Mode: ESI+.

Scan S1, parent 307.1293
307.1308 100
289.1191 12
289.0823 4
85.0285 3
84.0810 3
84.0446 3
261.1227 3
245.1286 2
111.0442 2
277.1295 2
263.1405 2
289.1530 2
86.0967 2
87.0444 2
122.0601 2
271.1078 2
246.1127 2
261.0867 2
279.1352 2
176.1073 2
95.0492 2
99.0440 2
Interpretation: The ion is C15H19N2O5+. Estimated probability 0.91. Observed at 90 s.
Peak assignments: 84.0446 C4H6NO+; 84.0810 C5H10N+; 85.0285 C4H5O2+; 86.0967 C5H12N+; 87.0444 C4H7O2+; 95.0492 C6H7O+; 99.0440 C5H7O2+; 111.0442 C6H7O2+; 122.0601 C7H8NO+; 176.1073 C11H14NO+; 245.1286 C14H17N2O2+ loss of CH2O3; 246.1127 C14H16NO3+ loss of CH3NO2; 261.0867 C13H13N2O4+ loss of C2H6O; 271.1078 C15H15N2O3+ loss of 2 H2O; 279.1352 C14H19N2O4+ loss of CO; 289.1191 C15H17N2O4+ loss of H2O; 307.1308 precursor

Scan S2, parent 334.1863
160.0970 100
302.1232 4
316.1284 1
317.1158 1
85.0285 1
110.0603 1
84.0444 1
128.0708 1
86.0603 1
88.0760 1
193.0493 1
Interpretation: The ion is C15H28NO7+. This ion alone may not settle the call. Estimated probability 0.97. Observed at 91 s.
Peak assignments: 160.0970 C7H14NO3+

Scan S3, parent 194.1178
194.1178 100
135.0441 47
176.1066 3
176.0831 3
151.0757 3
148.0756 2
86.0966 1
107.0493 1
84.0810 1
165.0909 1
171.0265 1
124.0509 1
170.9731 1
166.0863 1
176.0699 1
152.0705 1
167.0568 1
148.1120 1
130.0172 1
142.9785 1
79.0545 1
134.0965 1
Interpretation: The ion is C11H16NO2+. Estimated probability 1.00. Observed at 91 s.
Peak assignments: 135.0441 C8H7O2+ loss of C3H9N; 148.0756 C9H10NO+ loss of C2H6O; 151.0757 C9H11O2+ loss of C2H5N; 176.1066 C11H14NO+ loss of H2O; 194.1178 precursor

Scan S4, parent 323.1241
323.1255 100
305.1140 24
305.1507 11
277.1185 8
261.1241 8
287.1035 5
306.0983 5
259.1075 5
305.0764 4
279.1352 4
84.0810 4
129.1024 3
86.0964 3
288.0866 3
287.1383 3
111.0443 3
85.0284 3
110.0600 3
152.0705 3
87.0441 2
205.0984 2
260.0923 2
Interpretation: The ion is C15H19N2O6+. Estimated probability 1.00. Observed at 92 s.
Peak assignments: 84.0810 C5H10N+; 85.0284 C4H5O2+; 86.0964 C5H12N+; 87.0441 C4H7O2+; 110.0600 C6H8NO+; 111.0443 C6H7O2+; 129.1024 C6H13N2O+; 152.0705 C8H10NO2+; 205.0984 C11H13N2O2+; 259.1075 C14H15N2O3+ loss of CH2O2 + H2O; 260.0923 C14H14NO4+ loss of CH5NO2; 261.1241 C14H17N2O3+ loss of CH2O3; 277.1185 C14H17N2O4+ loss of CH2O2; 279.1352 C14H19N2O4+ loss of CO2; 287.1035 C15H15N2O4+ loss of 2 H2O; 288.0866 C15H14NO5+ loss of H2O + NH3; 305.1140 C15H17N2O5+ loss of H2O; 306.0983 C15H16NO6+ loss of NH3; 323.1255 precursor

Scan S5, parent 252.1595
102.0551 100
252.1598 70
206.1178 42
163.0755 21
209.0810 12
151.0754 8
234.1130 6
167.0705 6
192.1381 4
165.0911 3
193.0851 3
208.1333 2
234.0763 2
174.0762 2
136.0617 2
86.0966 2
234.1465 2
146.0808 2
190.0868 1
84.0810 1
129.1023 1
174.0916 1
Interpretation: The ion is C14H22NO3+. Estimated probability 0.99. Observed at 92 s.
Possible structures for C14H21NO3 [M+H]+ (probability): COc1cc(CCNC(C)CC(C)=O)ccc1O: 10%; other: 90%
Peak assignments: 102.0551 C4H8NO2+; 151.0754 C9H11O2+; 163.0755 C10H11O2+ loss of C4H11NO; 167.0705 C9H11O3+ loss of C5H11N; 206.1178 C12H16NO2+ loss of C2H6O; 252.1598 precursor

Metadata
Source given for the study: environmental samples
Instrument: Q Exactive
Material: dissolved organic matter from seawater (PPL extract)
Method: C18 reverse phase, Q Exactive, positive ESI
Extract: solid phase extraction (PPL), methanol
Data set: Lab ETNP 2017 and 2018
Keywords: DOM, marine metabolomes
